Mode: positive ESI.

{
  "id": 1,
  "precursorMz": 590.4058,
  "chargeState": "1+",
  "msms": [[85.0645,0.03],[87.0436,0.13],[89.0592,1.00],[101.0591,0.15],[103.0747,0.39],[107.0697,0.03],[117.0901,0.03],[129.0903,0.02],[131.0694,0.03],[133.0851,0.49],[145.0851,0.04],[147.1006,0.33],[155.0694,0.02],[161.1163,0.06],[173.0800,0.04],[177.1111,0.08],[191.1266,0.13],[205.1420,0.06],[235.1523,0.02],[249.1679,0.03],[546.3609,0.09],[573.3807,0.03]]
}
Ion C27H60NO12+, likely [M+NH4]+ of C27H56O12; structure open. (p = 0.95). Retention time: 358 s.
Peak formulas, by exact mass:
87.0436 C4H7O2+
89.0592 C4H9O2+
101.0591 C5H9O2+
103.0747 C5H11O2+
133.0851 C6H13O3+
147.1006 C7H15O3+
161.1163 C8H17O3+
177.1111 C8H17O4+
191.1266 C9H19O4+
205.1420 C10H21O4+

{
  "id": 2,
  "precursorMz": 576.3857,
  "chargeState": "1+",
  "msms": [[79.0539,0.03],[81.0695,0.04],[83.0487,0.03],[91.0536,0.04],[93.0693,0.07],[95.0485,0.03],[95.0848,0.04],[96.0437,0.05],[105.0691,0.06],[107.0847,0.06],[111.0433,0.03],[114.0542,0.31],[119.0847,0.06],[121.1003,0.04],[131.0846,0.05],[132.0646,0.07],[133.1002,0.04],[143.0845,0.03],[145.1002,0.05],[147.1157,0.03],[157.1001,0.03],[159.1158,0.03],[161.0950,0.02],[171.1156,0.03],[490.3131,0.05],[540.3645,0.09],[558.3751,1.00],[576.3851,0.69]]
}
The ion is C33H54NO7+. (p = 1.00). Retention time: 359 s.
Peak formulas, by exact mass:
81.0695 C6H9+
91.0536 C7H7+
93.0693 C7H9+
95.0848 C7H11+
96.0437 C5H6NO+
105.0691 C8H9+
107.0847 C8H11+
114.0542 C5H8NO2+
119.0847 C9H11+
131.0846 C10H11+
132.0646 C5H10NO3+
133.1002 C10H13+
145.1002 C11H13+
490.3131 C28H44NO6+ (loss of C5H10O)
540.3645 C33H50NO5+ (loss of 2 H2O)
558.3751 C33H52NO6+ (loss of H2O)
576.3851 C33H54NO7+ precursor

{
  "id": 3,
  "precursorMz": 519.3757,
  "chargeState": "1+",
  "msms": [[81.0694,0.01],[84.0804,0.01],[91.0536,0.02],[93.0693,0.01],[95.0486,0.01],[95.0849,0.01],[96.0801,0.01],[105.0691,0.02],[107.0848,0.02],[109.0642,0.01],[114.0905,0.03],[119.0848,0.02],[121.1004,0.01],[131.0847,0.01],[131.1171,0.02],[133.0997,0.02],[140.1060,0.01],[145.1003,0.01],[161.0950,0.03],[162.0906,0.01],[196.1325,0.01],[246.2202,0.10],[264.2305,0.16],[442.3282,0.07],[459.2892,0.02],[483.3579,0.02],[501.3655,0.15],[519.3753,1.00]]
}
The ion is C30H51N2O5+. (p = 1.00). Retention time: 361 s.
Peak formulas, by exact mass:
81.0694 C6H9+
84.0804 C5H10N+
91.0536 C7H7+
93.0693 C7H9+
95.0486 C6H7O+
95.0849 C7H11+
96.0801 C6H10N+
105.0691 C8H9+
107.0848 C8H11+
109.0642 C7H9O+
114.0905 C6H12NO+
119.0848 C9H11+
121.1004 C9H13+
131.0847 C10H11+
131.1171 C6H15N2O+
133.0997 C10H13+
140.1060 C8H14NO+
145.1003 C11H13+
161.0950 C11H13O+
162.0906 C10H12NO+
196.1325 C11H18NO2+
246.2202 C17H28N+
264.2305 C17H30NO+
442.3282 C28H44NO3+ (loss of C2H7NO2)
501.3655 C30H49N2O4+ (loss of H2O)
519.3753 C30H51N2O5+ precursor

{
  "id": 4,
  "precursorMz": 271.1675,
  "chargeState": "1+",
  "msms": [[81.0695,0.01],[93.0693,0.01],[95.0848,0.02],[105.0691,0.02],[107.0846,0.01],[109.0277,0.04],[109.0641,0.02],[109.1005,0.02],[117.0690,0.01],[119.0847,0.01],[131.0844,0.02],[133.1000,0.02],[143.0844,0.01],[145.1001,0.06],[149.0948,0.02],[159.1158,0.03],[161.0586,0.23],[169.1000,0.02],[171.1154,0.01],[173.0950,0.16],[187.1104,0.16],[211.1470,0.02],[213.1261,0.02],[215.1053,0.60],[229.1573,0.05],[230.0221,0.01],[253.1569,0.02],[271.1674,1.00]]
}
The ion is C18H23O2+. (p = 1.00). Retention time: 361 s.
Peak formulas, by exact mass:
109.0277 C6H5O2+
145.1001 C11H13+
159.1158 C12H15+
161.0586 C10H9O2+
173.0950 C12H13O+ (loss of C6H10O)
187.1104 C13H15O+ (loss of C5H8O)
213.1261 C15H17O+ (loss of C3H6O)
215.1053 C14H15O2+ (loss of C4H8)
229.1573 C16H21O+ (loss of C2H2O)
271.1674 C18H23O2+ precursor

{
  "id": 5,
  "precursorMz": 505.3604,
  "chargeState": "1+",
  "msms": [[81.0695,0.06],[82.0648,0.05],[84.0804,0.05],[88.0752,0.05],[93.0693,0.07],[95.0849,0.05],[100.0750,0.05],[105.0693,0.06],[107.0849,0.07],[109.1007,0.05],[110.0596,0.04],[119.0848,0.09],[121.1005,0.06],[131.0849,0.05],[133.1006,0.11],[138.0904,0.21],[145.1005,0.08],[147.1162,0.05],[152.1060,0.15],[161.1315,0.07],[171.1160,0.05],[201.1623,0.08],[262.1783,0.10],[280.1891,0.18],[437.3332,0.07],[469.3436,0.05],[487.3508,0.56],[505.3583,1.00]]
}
The ion is C29H49N2O5+. (p = 0.99). Retention time: 362 s.
Peak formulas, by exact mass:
81.0695 C6H9+
82.0648 C5H8N+
84.0804 C5H10N+
88.0752 C4H10NO+
93.0693 C7H9+
95.0849 C7H11+
100.0750 C5H10NO+
105.0693 C8H9+
107.0849 C8H11+
109.1007 C8H13+
110.0596 C6H8NO+
119.0848 C9H11+
121.1005 C9H13+
131.0849 C10H11+
133.1006 C10H13+
138.0904 C8H12NO+
145.1005 C11H13+
147.1162 C11H15+
152.1060 C9H14NO+
161.1315 C12H17+
171.1160 C13H15+
201.1623 C15H21+
262.1783 C16H24NO2+
280.1891 C16H26NO3+
487.3508 C29H47N2O4+ (loss of H2O)
505.3583 C29H49N2O5+ precursor

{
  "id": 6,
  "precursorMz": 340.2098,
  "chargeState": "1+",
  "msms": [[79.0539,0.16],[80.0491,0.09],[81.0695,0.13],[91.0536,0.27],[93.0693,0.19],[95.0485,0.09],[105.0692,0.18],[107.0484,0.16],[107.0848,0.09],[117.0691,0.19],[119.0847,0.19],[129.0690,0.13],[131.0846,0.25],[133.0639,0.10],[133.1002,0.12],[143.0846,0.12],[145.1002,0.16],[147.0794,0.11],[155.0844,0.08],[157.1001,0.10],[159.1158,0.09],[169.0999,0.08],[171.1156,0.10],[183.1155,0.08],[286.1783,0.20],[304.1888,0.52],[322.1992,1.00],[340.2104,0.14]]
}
The ion is C18H30NO5+. (p = 1.00). Retention time: 362 s.
Peak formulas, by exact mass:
79.0539 C6H7+
80.0491 C5H6N+
81.0695 C6H9+
91.0536 C7H7+
93.0693 C7H9+
95.0485 C6H7O+
105.0692 C8H9+
107.0484 C7H7O+
107.0848 C8H11+
117.0691 C9H9+
119.0847 C9H11+
129.0690 C10H9+
131.0846 C10H11+
133.0639 C9H9O+
133.1002 C10H13+
143.0846 C11H11+
145.1002 C11H13+
147.0794 C10H11O+
155.0844 C12H11+
157.1001 C12H13+
159.1158 C12H15+
169.0999 C13H13+
171.1156 C13H15+
183.1155 C14H15+
286.1783 C18H24NO2+ (loss of 3 H2O)
304.1888 C18H26NO3+ (loss of 2 H2O)
322.1992 C18H28NO4+ (loss of H2O)
340.2104 C18H30NO5+ precursor

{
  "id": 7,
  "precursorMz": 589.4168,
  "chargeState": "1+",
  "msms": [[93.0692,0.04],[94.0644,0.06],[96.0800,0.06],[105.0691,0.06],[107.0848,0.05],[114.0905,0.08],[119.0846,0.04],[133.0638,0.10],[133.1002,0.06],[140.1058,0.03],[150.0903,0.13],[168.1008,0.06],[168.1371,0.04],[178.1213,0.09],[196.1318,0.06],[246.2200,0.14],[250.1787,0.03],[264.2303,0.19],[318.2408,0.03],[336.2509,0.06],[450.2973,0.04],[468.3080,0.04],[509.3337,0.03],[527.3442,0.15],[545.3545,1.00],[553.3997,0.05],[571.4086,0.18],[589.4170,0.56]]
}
Ion formula probably C34H57N2O6+. (p = 0.82). Retention time: 366 s.
Peak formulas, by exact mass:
93.0692 C7H9+
94.0644 C6H8N+
96.0800 C6H10N+
105.0691 C8H9+
107.0848 C8H11+
114.0905 C6H12NO+
119.0846 C9H11+
133.0638 C9H9O+
133.1002 C10H13+
150.0903 C9H12NO+
168.1008 C9H14NO2+
178.1213 C11H16NO+
196.1318 C11H18NO2+
246.2200 C17H28N+
264.2303 C17H30NO+
336.2509 C20H34NO3+
527.3442 C31H47N2O5+ (loss of C3H10O)
545.3545 C31H49N2O6+ (loss of C3H8)
589.4170 C34H57N2O6+ precursor

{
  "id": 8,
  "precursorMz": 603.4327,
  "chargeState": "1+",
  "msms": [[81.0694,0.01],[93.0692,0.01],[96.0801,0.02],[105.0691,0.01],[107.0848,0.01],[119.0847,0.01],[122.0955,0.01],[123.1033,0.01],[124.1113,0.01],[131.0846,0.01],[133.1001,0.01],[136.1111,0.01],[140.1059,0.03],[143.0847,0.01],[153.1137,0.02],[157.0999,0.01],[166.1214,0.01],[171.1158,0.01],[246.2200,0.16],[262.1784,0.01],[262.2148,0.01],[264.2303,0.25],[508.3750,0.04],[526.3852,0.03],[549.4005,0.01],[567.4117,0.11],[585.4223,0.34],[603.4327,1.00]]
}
The ion is C35H59N2O6+. (p = 0.98). Retention time: 370 s.
Peak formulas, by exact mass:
96.0801 C6H10N+
140.1059 C8H14NO+
166.1214 C10H16NO+
246.2200 C17H28N+
264.2303 C17H30NO+
508.3750 C33H50NO3+ (loss of C2H9NO3)
526.3852 C33H52NO4+ (loss of C2H7NO2)
567.4117 C35H55N2O4+ (loss of 2 H2O)
585.4223 C35H57N2O5+ (loss of H2O)
603.4327 C35H59N2O6+ precursor

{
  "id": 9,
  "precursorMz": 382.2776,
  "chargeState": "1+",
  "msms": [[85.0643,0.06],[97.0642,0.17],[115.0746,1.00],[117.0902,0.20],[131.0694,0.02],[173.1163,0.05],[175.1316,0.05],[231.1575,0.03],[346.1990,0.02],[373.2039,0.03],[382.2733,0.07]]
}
Ion C18H40NO7+, likely [M+NH4]+ of C18H36O7; structure open. Likely class: Organooxygen compounds. (p = 0.98). Retention time: 371 s.
Candidates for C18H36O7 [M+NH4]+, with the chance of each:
CC(O)COC(C)COC(C)COC(C)COC(C)COCC1CO1 (in silico) 0.07
CC(O)COC(C)COCC(C)OCC(C)OCC1COC(C)(C)O1 0.04
CC(=O)COCC(C)OCC(C)OCC(C)OCC(C)OCC(C)O (in silico) 0.03
something else 0.86
Peak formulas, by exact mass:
85.0643 C5H9O+
97.0642 C6H9O+
115.0746 C6H11O2+
117.0902 C6H13O2+
173.1163 C9H17O3+
175.1316 C9H19O3+
382.2733 C18H40NO7+ precursor

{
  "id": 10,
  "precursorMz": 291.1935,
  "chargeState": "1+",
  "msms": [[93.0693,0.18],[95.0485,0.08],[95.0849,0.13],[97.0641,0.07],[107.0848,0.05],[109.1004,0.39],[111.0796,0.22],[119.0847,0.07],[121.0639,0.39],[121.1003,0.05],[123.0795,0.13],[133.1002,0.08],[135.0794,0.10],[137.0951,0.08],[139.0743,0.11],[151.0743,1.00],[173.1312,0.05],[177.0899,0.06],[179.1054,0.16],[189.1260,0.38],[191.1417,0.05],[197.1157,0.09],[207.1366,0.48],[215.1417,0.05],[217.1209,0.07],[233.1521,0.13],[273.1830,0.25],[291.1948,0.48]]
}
The ion is C18H27O3+. (p = 0.99). Retention time: 372 s.
Peak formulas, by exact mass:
93.0693 C7H9+
95.0485 C6H7O+
95.0849 C7H11+
97.0641 C6H9O+
107.0848 C8H11+
109.1004 C8H13+
111.0796 C7H11O+
119.0847 C9H11+
121.0639 C8H9O+
121.1003 C9H13+
123.0795 C8H11O+
133.1002 C10H13+
135.0794 C9H11O+
137.0951 C9H13O+
139.0743 C8H11O2+
151.0743 C9H11O2+
173.1312 C13H17+
177.0899 C11H13O2+
179.1054 C11H15O2+
189.1260 C13H17O+
191.1417 C13H19O+
197.1157 C11H17O3+ (loss of C7H10)
207.1366 C13H19O2+ (loss of C5H8O)
215.1417 C15H19O+ (loss of C3H8O2)
217.1209 C14H17O2+ (loss of C4H10O)
233.1521 C15H21O2+ (loss of C3H6O)
273.1830 C18H25O2+ (loss of H2O)
291.1948 C18H27O3+ precursor

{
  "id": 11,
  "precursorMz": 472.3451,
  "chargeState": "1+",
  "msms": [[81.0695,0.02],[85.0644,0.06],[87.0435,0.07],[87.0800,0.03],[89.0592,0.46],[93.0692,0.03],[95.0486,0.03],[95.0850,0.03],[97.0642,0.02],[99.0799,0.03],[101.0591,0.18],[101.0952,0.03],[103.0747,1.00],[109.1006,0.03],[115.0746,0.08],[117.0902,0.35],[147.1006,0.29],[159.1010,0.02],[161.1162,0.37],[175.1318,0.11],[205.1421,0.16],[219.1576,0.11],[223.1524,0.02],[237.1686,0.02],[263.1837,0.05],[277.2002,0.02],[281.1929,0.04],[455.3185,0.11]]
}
Ion C22H50NO9+, likely [M+NH4]+ of C22H46O9; structure open. (p = 0.94). Retention time: 372 s.
Peak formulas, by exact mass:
85.0644 C5H9O+
87.0435 C4H7O2+
89.0592 C4H9O2+
101.0591 C5H9O2+
103.0747 C5H11O2+
115.0746 C6H11O2+
117.0902 C6H13O2+
147.1006 C7H15O3+
161.1162 C8H17O3+
175.1318 C9H19O3+
205.1421 C10H21O4+
219.1576 C11H23O4+
455.3185 C22H47O9+ (loss of NH3)

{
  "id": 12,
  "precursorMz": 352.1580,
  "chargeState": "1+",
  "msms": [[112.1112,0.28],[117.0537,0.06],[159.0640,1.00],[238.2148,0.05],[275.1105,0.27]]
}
The ion is C14H26NO9+. (p = 1.00). Retention time: 373 s.
Peak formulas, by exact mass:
117.0537 C5H9O3+
159.0640 C7H11O4+
275.1105 C12H19O7+ (loss of C2H7NO2)

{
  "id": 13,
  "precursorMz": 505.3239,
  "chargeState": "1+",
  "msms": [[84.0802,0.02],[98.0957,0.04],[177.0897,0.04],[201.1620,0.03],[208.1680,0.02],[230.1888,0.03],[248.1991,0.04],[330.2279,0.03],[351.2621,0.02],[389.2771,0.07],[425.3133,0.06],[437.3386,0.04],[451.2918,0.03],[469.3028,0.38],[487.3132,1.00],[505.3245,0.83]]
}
The ion is C28H45N2O6+. (p = 0.97). Retention time: 373 s.
Peak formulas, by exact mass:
248.1991 C16H26NO+
389.2771 C23H37N2O3+
425.3133 C27H41N2O2+ (loss of CH4O4)
469.3028 C28H41N2O4+ (loss of 2 H2O)
487.3132 C28H43N2O5+ (loss of H2O)
505.3245 C28H45N2O6+ precursor

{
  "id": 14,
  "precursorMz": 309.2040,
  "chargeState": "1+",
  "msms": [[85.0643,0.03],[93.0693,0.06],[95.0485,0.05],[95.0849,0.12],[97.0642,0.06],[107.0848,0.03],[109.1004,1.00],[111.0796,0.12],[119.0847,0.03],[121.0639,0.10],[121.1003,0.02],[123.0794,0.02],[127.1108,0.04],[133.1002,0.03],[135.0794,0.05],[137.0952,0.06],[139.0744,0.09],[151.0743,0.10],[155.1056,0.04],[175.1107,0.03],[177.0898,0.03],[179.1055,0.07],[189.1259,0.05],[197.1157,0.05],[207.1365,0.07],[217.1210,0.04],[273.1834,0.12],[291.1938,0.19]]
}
The ion is C18H29O4+. (p = 1.00). Retention time: 373 s.
Peak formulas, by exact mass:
93.0693 C7H9+
95.0485 C6H7O+
95.0849 C7H11+
97.0642 C6H9O+
109.1004 C8H13+
111.0796 C7H11O+
121.0639 C8H9O+
135.0794 C9H11O+
137.0952 C9H13O+
139.0744 C8H11O2+
151.0743 C9H11O2+
179.1055 C11H15O2+
189.1259 C13H17O+
197.1157 C11H17O3+
207.1365 C13H19O2+
273.1834 C18H25O2+ (loss of 2 H2O)
291.1938 C18H27O3+ (loss of H2O)

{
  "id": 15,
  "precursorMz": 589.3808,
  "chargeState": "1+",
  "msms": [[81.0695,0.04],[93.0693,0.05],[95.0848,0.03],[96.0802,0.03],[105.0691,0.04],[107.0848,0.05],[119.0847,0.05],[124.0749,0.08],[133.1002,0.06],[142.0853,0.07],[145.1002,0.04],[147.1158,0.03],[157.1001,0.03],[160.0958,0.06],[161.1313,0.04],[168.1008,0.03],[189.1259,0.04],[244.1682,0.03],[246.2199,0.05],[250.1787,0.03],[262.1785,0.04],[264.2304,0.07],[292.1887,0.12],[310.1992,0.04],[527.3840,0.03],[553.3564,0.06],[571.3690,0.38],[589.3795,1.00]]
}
Ion formula probably C33H53N2O7+. (p = 0.77). Retention time: 376 s.
Peak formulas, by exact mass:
81.0695 C6H9+
93.0693 C7H9+
95.0848 C7H11+
96.0802 C6H10N+
105.0691 C8H9+
107.0848 C8H11+
119.0847 C9H11+
124.0749 C7H10NO+
133.1002 C10H13+
142.0853 C7H12NO2+
145.1002 C11H13+
147.1158 C11H15+
157.1001 C12H13+
160.0958 C7H14NO3+
161.1313 C12H17+
168.1008 C9H14NO2+
189.1259 C13H17O+
244.1682 C16H22NO+
246.2199 C17H28N+
250.1787 C15H24NO2+
262.1785 C16H24NO2+
264.2304 C17H30NO+
292.1887 C17H26NO3+
310.1992 C17H28NO4+
571.3690 C33H51N2O6+ (loss of H2O)
589.3795 C33H53N2O7+ precursor

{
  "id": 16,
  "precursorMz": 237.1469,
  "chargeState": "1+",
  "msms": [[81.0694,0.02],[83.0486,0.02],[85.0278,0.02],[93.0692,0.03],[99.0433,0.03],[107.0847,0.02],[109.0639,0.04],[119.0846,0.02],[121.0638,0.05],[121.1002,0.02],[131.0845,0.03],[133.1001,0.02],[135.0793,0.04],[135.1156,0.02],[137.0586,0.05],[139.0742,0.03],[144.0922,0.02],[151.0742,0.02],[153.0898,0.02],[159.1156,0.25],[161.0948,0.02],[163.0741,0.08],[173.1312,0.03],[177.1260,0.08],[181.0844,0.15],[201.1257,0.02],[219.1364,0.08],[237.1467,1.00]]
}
Ion C14H21O3+, likely [M+H]+ of C14H20O3; structure open. (p = 0.90). Retention time: 378 s.
Peak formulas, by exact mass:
81.0694 C6H9+
83.0486 C5H7O+
85.0278 C4H5O2+
93.0692 C7H9+
99.0433 C5H7O2+
107.0847 C8H11+
109.0639 C7H9O+
119.0846 C9H11+
121.0638 C8H9O+
121.1002 C9H13+
131.0845 C10H11+
133.1001 C10H13+
135.0793 C9H11O+
135.1156 C10H15+
137.0586 C8H9O2+
139.0742 C8H11O2+ (loss of C6H10O)
151.0742 C9H11O2+ (loss of C5H10O)
153.0898 C9H13O2+ (loss of C5H8O)
159.1156 C12H15+ (loss of C2H6O3)
161.0948 C11H13O+ (loss of C3H8O2)
163.0741 C10H11O2+ (loss of C4H10O)
173.1312 C13H17+ (loss of CH2O2 + H2O)
177.1260 C12H17O+ (loss of C2H4O2)
181.0844 C10H13O3+ (loss of C4H8)
201.1257 C14H17O+ (loss of 2 H2O)
219.1364 C14H19O2+ (loss of H2O)
237.1467 C14H21O3+ precursor

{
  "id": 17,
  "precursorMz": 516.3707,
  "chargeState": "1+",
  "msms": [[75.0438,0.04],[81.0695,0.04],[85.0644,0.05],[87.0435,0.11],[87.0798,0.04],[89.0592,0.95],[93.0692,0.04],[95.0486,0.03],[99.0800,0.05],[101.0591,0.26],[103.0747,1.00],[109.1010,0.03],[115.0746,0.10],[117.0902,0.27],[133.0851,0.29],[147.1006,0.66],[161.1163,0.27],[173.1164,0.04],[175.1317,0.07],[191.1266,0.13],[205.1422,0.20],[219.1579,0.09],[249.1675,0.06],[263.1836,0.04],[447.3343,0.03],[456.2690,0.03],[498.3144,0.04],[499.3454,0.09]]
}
Ion C24H54NO10+, likely [M+NH4]+ of C24H50O10; structure open. (p = 0.98). Retention time: 379 s.
Peak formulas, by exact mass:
75.0438 C3H7O2+
85.0644 C5H9O+
87.0435 C4H7O2+
89.0592 C4H9O2+
93.0692 C7H9+
99.0800 C6H11O+
101.0591 C5H9O2+
103.0747 C5H11O2+
115.0746 C6H11O2+
117.0902 C6H13O2+
133.0851 C6H13O3+
147.1006 C7H15O3+
161.1163 C8H17O3+
173.1164 C9H17O3+
175.1317 C9H19O3+
191.1266 C9H19O4+
205.1422 C10H21O4+
219.1579 C11H23O4+
249.1675 C12H25O5+
263.1836 C13H27O5+
499.3454 C24H51O10+ (loss of NH3)

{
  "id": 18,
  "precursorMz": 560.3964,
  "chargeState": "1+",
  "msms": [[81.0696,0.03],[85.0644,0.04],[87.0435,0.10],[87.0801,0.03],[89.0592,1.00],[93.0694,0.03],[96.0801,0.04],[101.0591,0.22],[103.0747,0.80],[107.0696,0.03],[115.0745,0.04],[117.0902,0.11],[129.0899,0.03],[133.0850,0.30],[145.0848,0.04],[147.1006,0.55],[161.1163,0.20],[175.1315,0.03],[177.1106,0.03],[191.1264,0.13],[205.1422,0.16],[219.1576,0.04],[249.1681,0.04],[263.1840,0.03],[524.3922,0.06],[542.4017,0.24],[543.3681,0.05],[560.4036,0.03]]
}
Ion C26H58NO11+, likely [M+NH4]+ of C26H54O11; structure open. (p = 0.95). Retention time: 382 s.
Peak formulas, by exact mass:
85.0644 C5H9O+
87.0435 C4H7O2+
89.0592 C4H9O2+
101.0591 C5H9O2+
103.0747 C5H11O2+
115.0745 C6H11O2+
117.0902 C6H13O2+
133.0850 C6H13O3+
145.0848 C7H13O3+
147.1006 C7H15O3+
161.1163 C8H17O3+
191.1264 C9H19O4+
205.1422 C10H21O4+
249.1681 C12H25O5+

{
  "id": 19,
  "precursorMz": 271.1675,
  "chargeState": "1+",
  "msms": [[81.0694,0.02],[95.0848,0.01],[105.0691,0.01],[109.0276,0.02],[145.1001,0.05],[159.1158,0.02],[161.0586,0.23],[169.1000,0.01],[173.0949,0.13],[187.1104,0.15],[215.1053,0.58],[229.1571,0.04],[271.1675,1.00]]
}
The ion is C18H23O2+. (p = 1.00). Retention time: 383 s.
Peak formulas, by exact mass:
145.1001 C11H13+
159.1158 C12H15+
161.0586 C10H9O2+
173.0949 C12H13O+ (loss of C6H10O)
187.1104 C13H15O+ (loss of C5H8O)
215.1053 C14H15O2+ (loss of C4H8)
229.1571 C16H21O+ (loss of C2H2O)
271.1675 C18H23O2+ precursor

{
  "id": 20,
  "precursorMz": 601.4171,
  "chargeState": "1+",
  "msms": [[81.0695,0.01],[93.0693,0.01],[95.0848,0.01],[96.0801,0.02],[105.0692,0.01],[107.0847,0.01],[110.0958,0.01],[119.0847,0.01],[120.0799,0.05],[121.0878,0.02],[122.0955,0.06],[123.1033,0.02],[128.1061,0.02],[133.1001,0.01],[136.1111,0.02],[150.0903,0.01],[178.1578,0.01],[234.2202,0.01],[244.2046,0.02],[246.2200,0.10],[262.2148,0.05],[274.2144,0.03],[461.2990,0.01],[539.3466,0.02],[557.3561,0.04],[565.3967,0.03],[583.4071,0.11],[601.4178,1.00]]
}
The ion is C35H57N2O6+. (p = 0.96). Retention time: 385 s.
Peak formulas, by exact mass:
81.0695 C6H9+
93.0693 C7H9+
95.0848 C7H11+
96.0801 C6H10N+
105.0692 C8H9+
107.0847 C8H11+
110.0958 C7H12N+
119.0847 C9H11+
120.0799 C8H10N+
121.0878 C8H11N+•
122.0955 C8H12N+
128.1061 C7H14NO+
133.1001 C10H13+
136.1111 C9H14N+
150.0903 C9H12NO+
178.1578 C12H20N+
234.2202 C16H28N+
244.2046 C17H26N+
246.2200 C17H28N+
262.2148 C17H28NO+
274.2144 C18H28NO+
461.2990 C26H41N2O5+
557.3561 C32H49N2O6+ (loss of C3H8)
565.3967 C35H53N2O4+ (loss of 2 H2O)
583.4071 C35H55N2O5+ (loss of H2O)
601.4178 C35H57N2O6+ precursor

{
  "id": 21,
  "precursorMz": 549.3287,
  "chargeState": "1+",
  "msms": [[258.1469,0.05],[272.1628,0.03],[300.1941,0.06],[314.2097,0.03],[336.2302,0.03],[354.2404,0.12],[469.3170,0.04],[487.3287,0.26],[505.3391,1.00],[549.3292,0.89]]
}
Ion formula probably C33H45N2O5+. (p = 0.77). Retention time: 386 s.
Peak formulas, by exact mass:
258.1469 C16H20NO2+
300.1941 C19H26NO2+
354.2404 C23H32NO2+
487.3287 C32H43N2O2+ (loss of CH2O3)
505.3391 C32H45N2O3+ (loss of CO2)
549.3292 C33H45N2O5+ precursor

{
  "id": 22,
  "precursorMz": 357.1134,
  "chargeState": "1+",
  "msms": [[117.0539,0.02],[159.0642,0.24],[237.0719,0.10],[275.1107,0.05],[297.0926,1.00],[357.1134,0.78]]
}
Ion C14H22NaO9+, likely [M+Na]+ of C14H22O9; structure open. (p = 0.99). Retention time: 387 s.
Candidates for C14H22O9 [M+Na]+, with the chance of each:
[2-acetyloxy-3-(2,3-diacetyloxypropoxy)propyl] acetate, CC(=O)OCC(COCC(COC(C)=O)OC(C)=O)OC(C)=O 0.43
CC(=O)OCC(COC(C)=O)OCC(COC(C)=O)OC(C)=O 0.13
CC(=O)OCC(COC(C)=O)OC(COC(C)=O)COC(C)=O 0.09
something else 0.35
Peak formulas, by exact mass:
159.0642 C7H11O4+
237.0719 C10H14NaO5+
275.1107 C12H19O7+ (loss of C2H3NaO2)
297.0926 C12H18NaO7+ (loss of C2H4O2)
357.1134 C14H22NaO9+ precursor

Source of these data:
Source given for the study: environmental samples
Acquired on: Q Exactive
Preparation in this study: PPL solid-phase extraction of seawater and aerosol samples, methanol elution, LC-MS on Q Exactive.
Extract: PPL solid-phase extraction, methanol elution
Time: bloom 1
Dataset: IIN - MART2018 Sea Spray Aerosol
